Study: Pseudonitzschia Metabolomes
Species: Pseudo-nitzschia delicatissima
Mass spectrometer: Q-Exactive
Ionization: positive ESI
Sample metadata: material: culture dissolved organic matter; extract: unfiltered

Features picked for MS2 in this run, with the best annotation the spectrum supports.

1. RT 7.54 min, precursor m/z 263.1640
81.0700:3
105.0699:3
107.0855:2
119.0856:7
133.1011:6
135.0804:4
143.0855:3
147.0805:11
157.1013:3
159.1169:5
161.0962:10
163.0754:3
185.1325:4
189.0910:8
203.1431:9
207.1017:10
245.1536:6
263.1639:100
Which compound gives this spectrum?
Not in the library, but it fragments like Terrecyclic Acid (C=C1C(=O)CC2C3CCC(C(=O)O)C12CC3(C)C) offset by +14.0157 = +CH2. Ion C16H23O3+, neutral C16H22O3. Treat the relationship as a lead only.
Annotated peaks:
  105.0699: C8H9+
  107.0855: C8H11+
  119.0856: C9H11+
  133.1011: C10H13+
  143.0855: C11H11+
  147.0805: C10H11O+
  157.1013: C12H13+
  159.1169: C12H15+
  161.0962: C11H13O+
  185.1325: C14H17+ loss of C2H6O3
  189.0910: C12H13O2+ loss of C4H10O
  203.1431: C14H19O+ loss of C2H4O2
  207.1017: C12H15O3+ loss of C4H8
  245.1536: C16H21O2+ loss of H2O
  263.1639: precursor

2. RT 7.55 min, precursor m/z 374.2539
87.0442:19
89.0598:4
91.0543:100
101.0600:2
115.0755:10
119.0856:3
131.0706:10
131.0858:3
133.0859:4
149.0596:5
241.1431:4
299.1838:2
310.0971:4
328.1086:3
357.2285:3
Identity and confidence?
Likely formula C19H32O6 ([M+NH4]+, ion C19H36NO6+). Class: Benzene and substituted derivatives. Estimated probability 0.95.
Annotated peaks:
  87.0442: C4H7O2+
  89.0598: C4H9O2+
  91.0543: C7H7+
  115.0755: C6H11O2+
  131.0706: C6H11O3+
  133.0859: C6H13O3+
  149.0596: C9H9O2+

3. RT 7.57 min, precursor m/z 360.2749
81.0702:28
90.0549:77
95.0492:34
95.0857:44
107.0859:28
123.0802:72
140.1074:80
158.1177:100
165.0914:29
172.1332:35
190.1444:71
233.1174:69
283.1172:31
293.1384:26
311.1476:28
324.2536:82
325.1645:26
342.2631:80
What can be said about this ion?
Likely formula C19H37NO5 ([M+H]+, ion C19H38NO5+). Estimated probability 0.84.
Annotated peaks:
  81.0702: C6H9+
  90.0549: C3H8NO2+
  95.0492: C6H7O+
  95.0857: C7H11+
  107.0859: C8H11+
  123.0802: C8H11O+
  140.1074: C8H14NO+
  158.1177: C8H16NO2+
  165.0914: C10H13O2+
  172.1332: C9H18NO2+
  190.1444: C9H20NO3+
  324.2536: C19H34NO3+ loss of 2 H2O
  342.2631: C19H36NO4+ loss of H2O

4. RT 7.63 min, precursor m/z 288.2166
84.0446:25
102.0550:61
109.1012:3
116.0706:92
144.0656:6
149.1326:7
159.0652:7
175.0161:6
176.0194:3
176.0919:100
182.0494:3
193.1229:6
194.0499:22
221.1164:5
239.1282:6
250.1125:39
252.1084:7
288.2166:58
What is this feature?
Ion formula C15H30NO4+; adduct and structure open. Class: Carboxylic acids and derivatives. Estimated probability 0.91.
Annotated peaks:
  84.0446: C4H6NO+
  102.0550: C4H8NO2+
  116.0706: C5H10NO2+
  144.0656: C6H10NO3+
  149.1326: C11H17+
  159.0652: C7H11O4+
  176.0919: C7H14NO4+
  193.1229: C12H17O2+ loss of C3H13NO2
  288.2166: precursor

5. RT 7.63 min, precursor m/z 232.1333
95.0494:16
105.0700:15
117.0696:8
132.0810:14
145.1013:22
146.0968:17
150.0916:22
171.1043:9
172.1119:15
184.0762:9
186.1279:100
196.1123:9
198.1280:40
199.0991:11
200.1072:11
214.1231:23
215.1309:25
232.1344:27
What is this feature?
Likely formula C14H17NO2 ([M+H]+, ion C14H18NO2+). Estimated probability 0.83.
Annotated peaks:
  95.0494: C6H7O+
  105.0700: C8H9+
  117.0696: C9H9+
  132.0810: C9H10N+
  145.1013: C11H13+ loss of C3H5NO2
  146.0968: C10H12N+ loss of C4H6O2
  150.0916: C9H12NO+ loss of C5H6O
  172.1119: C12H14N+ loss of C2H4O2
  184.0762: C12H10NO+ loss of C2H8O
  186.1279: C13H16N+ loss of CH2O2
  196.1123: C14H14N+ loss of 2 H2O
  199.0991: C13H13NO+•
  200.1072: C13H14NO+ loss of CH4O
  214.1231: C14H16NO+ loss of H2O
  215.1309: C14H17NO+•
  232.1344: precursor

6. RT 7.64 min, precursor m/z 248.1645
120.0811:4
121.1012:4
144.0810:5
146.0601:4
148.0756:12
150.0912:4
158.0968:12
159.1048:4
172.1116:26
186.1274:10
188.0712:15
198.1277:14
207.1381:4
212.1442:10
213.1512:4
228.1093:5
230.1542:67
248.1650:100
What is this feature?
Likely formula C15H21NO2 ([M+H]+, ion C15H22NO2+). Estimated probability 0.82.
Annotated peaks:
  120.0811: C8H10N+
  121.1012: C9H13+
  144.0810: C10H10N+
  146.0601: C9H8NO+
  148.0756: C9H10NO+
  150.0912: C9H12NO+ loss of C6H10O
  158.0968: C11H12N+ loss of C4H10O2
  172.1116: C12H14N+ loss of C3H8O2
  186.1274: C13H16N+ loss of C2H6O2
  198.1277: C14H16N+ loss of CH6O2
  207.1381: C13H19O2+ loss of C2H3N
  212.1442: C15H18N+ loss of 2 H2O
  230.1542: C15H20NO+ loss of H2O
  248.1650: precursor

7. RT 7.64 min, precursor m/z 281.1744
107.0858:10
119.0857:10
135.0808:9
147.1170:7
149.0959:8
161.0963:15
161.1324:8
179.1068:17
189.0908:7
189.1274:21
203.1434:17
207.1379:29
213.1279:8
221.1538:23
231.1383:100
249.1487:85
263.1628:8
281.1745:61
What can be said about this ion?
Ion formula C16H25O4+; adduct and structure open. Estimated probability 1.00.
Annotated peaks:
  107.0858: C8H11+
  119.0857: C9H11+
  135.0808: C9H11O+
  147.1170: C11H15+
  149.0959: C10H13O+
  161.0963: C11H13O+
  161.1324: C12H17+
  179.1068: C11H15O2+
  189.1274: C13H17O+ loss of C3H8O3
  203.1434: C14H19O+ loss of C2H6O3
  207.1379: C13H19O2+ loss of C3H6O2
  213.1279: C15H17O+ loss of CH8O3
  221.1538: C14H21O2+ loss of C2H4O2
  231.1383: C15H19O2+ loss of CH6O2
  249.1487: C15H21O3+ loss of CH4O
  281.1745: precursor

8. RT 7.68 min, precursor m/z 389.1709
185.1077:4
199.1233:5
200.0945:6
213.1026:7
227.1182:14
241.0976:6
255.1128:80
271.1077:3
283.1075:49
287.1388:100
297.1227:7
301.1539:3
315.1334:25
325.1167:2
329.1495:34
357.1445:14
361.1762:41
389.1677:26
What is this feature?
Likely formula C20H24N2O6 ([M+H]+, ion C20H25N2O6+). Estimated probability 0.90.
Annotated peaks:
  199.1233: C13H15N2+
  213.1026: C13H13N2O+
  227.1182: C14H15N2O+
  241.0976: C14H13N2O2+
  255.1128: C15H15N2O2+
  283.1075: C16H15N2O3+
  287.1388: C16H19N2O3+
  297.1227: C17H17N2O3+ loss of C3H8O3
  315.1334: C17H19N2O4+ loss of C3H6O2
  329.1495: C18H21N2O4+ loss of C2H4O2
  357.1445: C19H21N2O5+ loss of CH4O
  361.1762: C19H25N2O5+ loss of CO
  389.1677: precursor

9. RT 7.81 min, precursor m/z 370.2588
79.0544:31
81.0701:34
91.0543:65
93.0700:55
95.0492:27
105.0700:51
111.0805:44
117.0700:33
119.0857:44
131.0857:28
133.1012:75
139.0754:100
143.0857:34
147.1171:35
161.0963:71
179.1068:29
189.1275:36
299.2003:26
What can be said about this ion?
Ion formula C20H36NO5+; adduct and structure open. Estimated probability 1.00.
Annotated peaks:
  79.0544: C6H7+
  81.0701: C6H9+
  91.0543: C7H7+
  93.0700: C7H9+
  95.0492: C6H7O+
  105.0700: C8H9+
  111.0805: C7H11O+
  117.0700: C9H9+
  119.0857: C9H11+
  131.0857: C10H11+
  133.1012: C10H13+
  139.0754: C8H11O2+
  143.0857: C11H11+
  147.1171: C11H15+
  161.0963: C11H13O+
  179.1068: C11H15O2+
  189.1275: C13H17O+
  299.2003: C20H27O2+ loss of H9NO3

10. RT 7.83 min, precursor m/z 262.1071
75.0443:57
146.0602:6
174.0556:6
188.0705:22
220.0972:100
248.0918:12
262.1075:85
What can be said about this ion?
Ion formula C14H16NO4+; adduct and structure open. Estimated probability 0.99.
Annotated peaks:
  75.0443: C3H7O2+
  146.0602: C9H8NO+
  174.0556: C10H8NO2+ loss of C4H8O2
  188.0705: C11H10NO2+ loss of C3H6O2
  220.0972: C12H14NO3+ loss of C2H2O
  248.0918: C13H14NO4+ loss of CH2
  262.1075: precursor

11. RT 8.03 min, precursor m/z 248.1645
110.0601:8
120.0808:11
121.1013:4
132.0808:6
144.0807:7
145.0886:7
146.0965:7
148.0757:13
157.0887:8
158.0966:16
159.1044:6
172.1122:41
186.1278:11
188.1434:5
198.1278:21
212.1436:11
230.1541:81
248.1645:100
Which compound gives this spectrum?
Likely formula C15H21NO2 ([M+H]+, ion C15H22NO2+). Estimated probability 0.84.
Annotated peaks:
  110.0601: C6H8NO+
  120.0808: C8H10N+
  121.1013: C9H13+
  132.0808: C9H10N+
  144.0807: C10H10N+
  146.0965: C10H12N+
  148.0757: C9H10NO+
  158.0966: C11H12N+ loss of C4H10O2
  172.1122: C12H14N+ loss of C3H8O2
  186.1278: C13H16N+ loss of C2H6O2
  188.1434: C13H18N+ loss of C2H4O2
  198.1278: C14H16N+ loss of CH6O2
  212.1436: C15H18N+ loss of 2 H2O
  230.1541: C15H20NO+ loss of H2O
  248.1645: precursor

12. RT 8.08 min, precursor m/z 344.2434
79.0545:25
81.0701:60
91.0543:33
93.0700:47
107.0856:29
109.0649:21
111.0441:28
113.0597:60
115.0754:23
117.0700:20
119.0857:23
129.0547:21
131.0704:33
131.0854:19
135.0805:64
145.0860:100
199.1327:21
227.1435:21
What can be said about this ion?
Likely formula C18H30O5 ([M+NH4]+, ion C18H34NO5+). Estimated probability 0.97.
Annotated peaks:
  79.0545: C6H7+
  81.0701: C6H9+
  91.0543: C7H7+
  93.0700: C7H9+
  107.0856: C8H11+
  109.0649: C7H9O+
  111.0441: C6H7O2+
  113.0597: C6H9O2+
  115.0754: C6H11O2+
  117.0700: C9H9+
  119.0857: C9H11+
  129.0547: C6H9O3+
  131.0704: C6H11O3+
  131.0854: C10H11+
  135.0805: C9H11O+
  145.0860: C7H13O3+
  199.1327: C11H19O3+
  227.1435: C16H19O+

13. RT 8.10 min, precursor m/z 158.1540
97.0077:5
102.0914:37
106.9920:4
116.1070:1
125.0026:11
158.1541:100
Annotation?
Likely formula C9H19NO ([M+H]+, ion C9H20NO+). Estimated probability 0.91.
Chance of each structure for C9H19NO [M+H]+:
  N-(2-methylpropyl)pentanamide, CCCCC(=O)NCC(C)C: 0.13
  none of these: 0.87
Annotated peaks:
  102.0914: C5H12NO+ loss of C4H8
  158.1541: precursor

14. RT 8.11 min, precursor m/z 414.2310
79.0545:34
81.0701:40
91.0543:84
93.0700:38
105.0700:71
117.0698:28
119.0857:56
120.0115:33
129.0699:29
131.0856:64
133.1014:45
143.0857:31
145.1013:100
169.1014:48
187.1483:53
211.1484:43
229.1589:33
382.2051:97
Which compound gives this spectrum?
Likely formula C21H35NO5S ([M+H]+, ion C21H36NO5S+). Estimated probability 0.99.
Annotated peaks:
  79.0545: C6H7+
  81.0701: C6H9+
  91.0543: C7H7+
  93.0700: C7H9+
  105.0700: C8H9+
  117.0698: C9H9+
  119.0857: C9H11+
  120.0115: C3H6NO2S+
  129.0699: C10H9+
  131.0856: C10H11+
  133.1014: C10H13+
  143.0857: C11H11+
  145.1013: C11H13+
  169.1014: C13H13+
  187.1483: C14H19+
  211.1484: C16H19+
  229.1589: C16H21O+
  382.2051: C20H32NO4S+ loss of CH4O

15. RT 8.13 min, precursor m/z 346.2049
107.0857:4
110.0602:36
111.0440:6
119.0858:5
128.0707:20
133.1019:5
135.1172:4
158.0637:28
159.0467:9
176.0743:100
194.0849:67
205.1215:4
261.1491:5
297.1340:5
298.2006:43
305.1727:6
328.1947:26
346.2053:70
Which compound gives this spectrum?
Ion formula probably C17H32NO4S+. Estimated probability 0.87.
Annotated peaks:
  107.0857: C8H11+
  110.0602: C6H8NO+
  111.0440: C6H7O2+
  119.0858: C9H11+
  128.0707: C6H10NO2+
  133.1019: C10H13+
  135.1172: C10H15+
  158.0637: C7H12NOS+
  159.0467: C7H11O2S+
  176.0743: C7H14NO2S+
  194.0849: C7H16NO3S+
  298.2006: C16H28NO4+ loss of CH4S
  328.1947: C17H30NO3S+ loss of H2O
  346.2053: precursor

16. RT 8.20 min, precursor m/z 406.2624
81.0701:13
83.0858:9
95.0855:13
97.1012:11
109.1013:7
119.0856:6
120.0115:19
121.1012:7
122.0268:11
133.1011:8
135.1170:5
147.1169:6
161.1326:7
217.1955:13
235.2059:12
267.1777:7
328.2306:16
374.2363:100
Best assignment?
Likely formula C20H39NO5S ([M+H]+, ion C20H40NO5S+). Estimated probability 0.97.
Annotated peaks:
  81.0701: C6H9+
  83.0858: C6H11+
  95.0855: C7H11+
  97.1012: C7H13+
  109.1013: C8H13+
  119.0856: C9H11+
  120.0115: C3H6NO2S+
  121.1012: C9H13+
  122.0268: C3H8NO2S+
  133.1011: C10H13+
  135.1170: C10H15+
  147.1169: C11H15+
  161.1326: C12H17+
  217.1955: C16H25+
  235.2059: C16H27O+
  328.2306: C18H34NO2S+ loss of C2H6O3
  374.2363: C19H36NO4S+ loss of CH4O

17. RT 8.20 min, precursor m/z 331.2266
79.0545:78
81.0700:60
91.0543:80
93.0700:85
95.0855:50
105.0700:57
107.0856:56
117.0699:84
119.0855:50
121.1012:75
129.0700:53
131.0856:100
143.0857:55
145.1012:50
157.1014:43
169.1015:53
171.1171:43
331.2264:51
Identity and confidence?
Level 3: related to the [M+H]+ ion of 9-hydroxy-1,4a-dimethyl-7-propan-2-yl-2,3,4,9,10,10a-hexahydrophenanthrene-1-carboxylic acid, CC(C)c1ccc2c(c1)C(O)CC1C(C)(C(=O)O)CCCC21C, with +CH2 (+14.0157 Da). Formula C21H30O3, [M+H]+. The link is tentative.
Annotated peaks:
  79.0545: C6H7+
  81.0700: C6H9+
  91.0543: C7H7+
  93.0700: C7H9+
  95.0855: C7H11+
  105.0700: C8H9+
  107.0856: C8H11+
  117.0699: C9H9+
  119.0855: C9H11+
  121.1012: C9H13+
  129.0700: C10H9+
  131.0856: C10H11+
  143.0857: C11H11+
  145.1012: C11H13+
  157.1014: C12H13+
  169.1015: C13H13+
  171.1171: C13H15+
  331.2264: precursor

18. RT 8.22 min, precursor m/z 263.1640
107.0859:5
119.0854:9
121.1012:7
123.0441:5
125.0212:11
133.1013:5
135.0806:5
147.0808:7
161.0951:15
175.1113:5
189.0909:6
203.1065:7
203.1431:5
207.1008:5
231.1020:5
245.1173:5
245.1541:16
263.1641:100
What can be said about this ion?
Ion formula C16H23O3+; adduct and structure open. Estimated probability 1.00.
Annotated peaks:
  107.0859: C8H11+
  119.0854: C9H11+
  121.1012: C9H13+
  123.0441: C7H7O2+
  133.1013: C10H13+
  135.0806: C9H11O+
  147.0808: C10H11O+
  175.1113: C12H15O+ loss of C4H8O2
  189.0909: C12H13O2+ loss of C4H10O
  203.1065: C13H15O2+ loss of C3H8O
  203.1431: C14H19O+ loss of C2H4O2
  245.1541: C16H21O2+ loss of H2O
  263.1641: precursor

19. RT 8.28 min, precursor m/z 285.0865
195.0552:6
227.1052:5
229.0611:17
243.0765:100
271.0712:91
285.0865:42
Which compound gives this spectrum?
Likely formula C15H12N2O4 ([M+H]+, ion C15H13N2O4+). Estimated probability 0.98.
Chance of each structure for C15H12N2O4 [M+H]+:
  dimethyl 9H-pyrido[3,4-b]indole-1,3-dicarboxylate, COC(=O)c1cc2c([nH]c3ccccc32)c(C(=O)OC)n1: 0.37
  methyl 4-acetyloxy-9H-pyrido[3,4-b]indole-1-carboxylate, COC(=O)c1ncc(OC(C)=O)c2c1[nH]c1ccccc12: 0.09
  methyl 6-methoxy-1-oxo-4H-4,7-phenanthroline-3-carboxylate, COC(=O)c1cc(=O)c2c(cc(OC)c3ncccc32)[nH]1: 0.03
  none of these: 0.51
Annotated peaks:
  195.0552: C12H7N2O+ loss of C3H6O3
  229.0611: C12H9N2O3+ loss of C3H4O
  243.0765: C13H11N2O3+ loss of C2H2O
  271.0712: C14H11N2O4+ loss of CH2
  285.0865: precursor

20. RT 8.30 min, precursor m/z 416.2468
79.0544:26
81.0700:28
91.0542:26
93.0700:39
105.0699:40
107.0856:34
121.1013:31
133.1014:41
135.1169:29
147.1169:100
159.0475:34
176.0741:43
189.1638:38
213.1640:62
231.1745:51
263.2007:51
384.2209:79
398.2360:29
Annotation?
Likely formula C21H37NO5S ([M+H]+, ion C21H38NO5S+). Estimated probability 0.97.
Annotated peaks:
  79.0544: C6H7+
  81.0700: C6H9+
  91.0542: C7H7+
  93.0700: C7H9+
  105.0699: C8H9+
  107.0856: C8H11+
  121.1013: C9H13+
  133.1014: C10H13+
  135.1169: C10H15+
  147.1169: C11H15+
  159.0475: C7H11O2S+
  176.0741: C7H14NO2S+
  189.1638: C14H21+
  213.1640: C16H21+
  231.1745: C16H23O+
  263.2007: C17H27O2+
  384.2209: C20H34NO4S+ loss of CH4O
  398.2360: C21H36NO4S+ loss of H2O

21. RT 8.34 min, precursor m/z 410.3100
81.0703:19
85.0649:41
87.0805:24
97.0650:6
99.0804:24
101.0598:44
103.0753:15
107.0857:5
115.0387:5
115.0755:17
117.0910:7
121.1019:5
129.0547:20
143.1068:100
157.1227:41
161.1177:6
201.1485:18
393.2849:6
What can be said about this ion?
Likely formula C20H40O7 ([M+NH4]+, ion C20H44NO7+). Estimated probability 0.92.
Annotated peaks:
  81.0703: C6H9+
  85.0649: C5H9O+
  87.0805: C5H11O+
  97.0650: C6H9O+
  99.0804: C6H11O+
  101.0598: C5H9O2+
  103.0753: C5H11O2+
  107.0857: C8H11+
  115.0387: C5H7O3+
  115.0755: C6H11O2+
  117.0910: C6H13O2+
  121.1019: C9H13+
  129.0547: C6H9O3+
  143.1068: C8H15O2+
  157.1227: C9H17O2+
  161.1177: C8H17O3+
  201.1485: C11H21O3+
  393.2849: C20H41O7+ loss of NH3

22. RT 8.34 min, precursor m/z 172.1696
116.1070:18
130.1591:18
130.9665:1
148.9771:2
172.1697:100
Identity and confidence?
Likely formula C10H21NO ([M+H]+, ion C10H22NO+). Class: Carboxylic acids and derivatives. Estimated probability 0.98.
Chance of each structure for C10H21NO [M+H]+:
  N,N-Dibutylacetamide, CCCCN(CCCC)C(C)=O: 0.17
  none of these: 0.83
Annotated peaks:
  116.1070: C6H14NO+ loss of C4H8
  130.1591: C8H20N+ loss of C2H2O
  172.1697: precursor

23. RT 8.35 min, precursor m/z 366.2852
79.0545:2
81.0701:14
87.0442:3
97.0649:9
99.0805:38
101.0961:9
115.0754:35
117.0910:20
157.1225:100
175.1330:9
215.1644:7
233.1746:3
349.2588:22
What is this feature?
Likely formula C18H36O6 ([M+NH4]+, ion C18H40NO6+). Estimated probability 0.96.
Chance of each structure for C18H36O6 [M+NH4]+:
  C=CCOCC(C)OCC(C)OCC(C)OCC(C)OCC(C)O: 0.17
  CC1COC(C)COC(C)COC(C)COC(C)COC(C)CO1: 0.11
  1,5,9,13,17,21-hexaoxacyclotetracosane, C1COCCCOCCCOCCCOCCCOCCCOC1: 0.07
  C=CCOC(C)COC(C)COC(C)COC(C)COC(C)CO: 0.04
  none of these: 0.61
Annotated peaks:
  81.0701: C6H9+
  97.0649: C6H9O+
  99.0805: C6H11O+
  101.0961: C6H13O+
  115.0754: C6H11O2+
  117.0910: C6H13O2+
  157.1225: C9H17O2+
  175.1330: C9H19O3+
  349.2588: C18H37O6+ loss of NH3

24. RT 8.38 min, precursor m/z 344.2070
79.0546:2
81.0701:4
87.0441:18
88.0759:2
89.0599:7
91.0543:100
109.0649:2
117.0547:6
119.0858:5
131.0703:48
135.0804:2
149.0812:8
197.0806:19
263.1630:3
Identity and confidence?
Likely formula C17H26O6 ([M+NH4]+, ion C17H30NO6+). Class: Benzene and substituted derivatives. Estimated probability 0.96.
Chance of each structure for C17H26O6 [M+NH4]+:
  COC(=O)CCOCCOCCOCCOCc1ccccc1: 0.40
  none of these: 0.60
Annotated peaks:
  81.0701: C6H9+
  87.0441: C4H7O2+
  89.0599: C4H9O2+
  91.0543: C7H7+
  117.0547: C5H9O3+
  119.0858: C9H11+
  131.0703: C6H11O3+
  149.0812: C6H13O4+
  197.0806: C10H13O4+

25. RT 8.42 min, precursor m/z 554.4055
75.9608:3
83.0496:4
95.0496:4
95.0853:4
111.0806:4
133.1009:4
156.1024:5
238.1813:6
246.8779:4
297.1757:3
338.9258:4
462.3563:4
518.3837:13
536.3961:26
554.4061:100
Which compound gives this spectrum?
Ion formula probably C31H56NO7+. Estimated probability 0.81.
Chance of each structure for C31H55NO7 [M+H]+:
  CC(CCC(=O)N(C)CC(O)C(O)C(O)C(O)CO)C1CCC2C3CCC4CC(O)CCC4(C)C3CCC12C: 0.12
  none of these: 0.88
Annotated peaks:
  83.0496: C5H7O+
  95.0496: C6H7O+
  95.0853: C7H11+
  111.0806: C7H11O+
  133.1009: C10H13+
  156.1024: C8H14NO2+
  238.1813: C14H24NO2+
  518.3837: C31H52NO5+ loss of 2 H2O
  536.3961: C31H54NO6+ loss of H2O
  554.4061: precursor

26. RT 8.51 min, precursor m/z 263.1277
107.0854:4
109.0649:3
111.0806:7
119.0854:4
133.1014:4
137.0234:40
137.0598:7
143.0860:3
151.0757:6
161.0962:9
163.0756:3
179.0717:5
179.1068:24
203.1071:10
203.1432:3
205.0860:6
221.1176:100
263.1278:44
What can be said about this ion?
Ion formula C15H19O4+; adduct and structure open. Estimated probability 1.00.
Annotated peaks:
  111.0806: C7H11O+
  137.0234: C7H5O3+
  137.0598: C8H9O2+
  151.0757: C9H11O2+
  161.0962: C11H13O+
  179.1068: C11H15O2+ loss of C4H4O2
  203.1071: C13H15O2+ loss of C2H4O2
  205.0860: C12H13O3+ loss of C3H6O
  221.1176: C13H17O3+ loss of C2H2O
  263.1278: precursor

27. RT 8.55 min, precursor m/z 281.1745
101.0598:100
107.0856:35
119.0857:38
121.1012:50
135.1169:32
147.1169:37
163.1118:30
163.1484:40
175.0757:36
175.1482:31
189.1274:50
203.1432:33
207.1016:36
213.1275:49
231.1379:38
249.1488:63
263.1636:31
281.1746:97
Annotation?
Ion formula C16H25O4+; adduct and structure open. Class: Prenol lipids. Estimated probability 1.00.
Annotated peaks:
  101.0598: C5H9O2+
  107.0856: C8H11+
  119.0857: C9H11+
  121.1012: C9H13+
  135.1169: C10H15+
  147.1169: C11H15+
  163.1118: C11H15O+
  163.1484: C12H19+
  175.1482: C13H19+
  189.1274: C13H17O+ loss of C3H8O3
  203.1432: C14H19O+ loss of C2H6O3
  207.1016: C12H15O3+ loss of C4H10O
  213.1275: C15H17O+ loss of CH8O3
  231.1379: C15H19O2+ loss of CH6O2
  249.1488: C15H21O3+ loss of CH4O
  263.1636: C16H23O3+ loss of H2O
  281.1746: precursor

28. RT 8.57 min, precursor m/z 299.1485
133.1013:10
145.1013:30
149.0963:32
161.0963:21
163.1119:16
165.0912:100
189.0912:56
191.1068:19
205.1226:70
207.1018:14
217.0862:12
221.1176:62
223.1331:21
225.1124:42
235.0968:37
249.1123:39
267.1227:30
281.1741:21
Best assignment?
Likely formula C15H22O6 ([M+H]+, ion C15H23O6+). Estimated probability 0.97.
Annotated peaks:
  133.1013: C10H13+
  145.1013: C11H13+
  149.0963: C10H13O+
  161.0963: C11H13O+
  163.1119: C11H15O+
  165.0912: C10H13O2+
  189.0912: C12H13O2+
  191.1068: C12H15O2+
  205.1226: C13H17O2+ loss of C2H6O4
  207.1018: C12H15O3+ loss of C3H8O3
  217.0862: C13H13O3+ loss of C2H10O3
  221.1176: C13H17O3+ loss of C2H6O3
  223.1331: C13H19O3+ loss of C2H4O3
  225.1124: C12H17O4+ loss of C3H6O2
  235.0968: C13H15O4+ loss of C2H8O2
  249.1123: C14H17O4+ loss of CH6O2
  267.1227: C14H19O5+ loss of CH4O

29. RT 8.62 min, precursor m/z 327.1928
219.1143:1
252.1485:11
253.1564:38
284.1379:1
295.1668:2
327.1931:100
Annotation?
Ion formula C19H28NaO3+; adduct and structure open. Estimated probability 0.90.
Annotated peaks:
  252.1485: C16H21NaO+•
  253.1564: C16H22NaO+ loss of C3H6O2
  295.1668: C18H24NaO2+ loss of CH4O
  327.1931: precursor
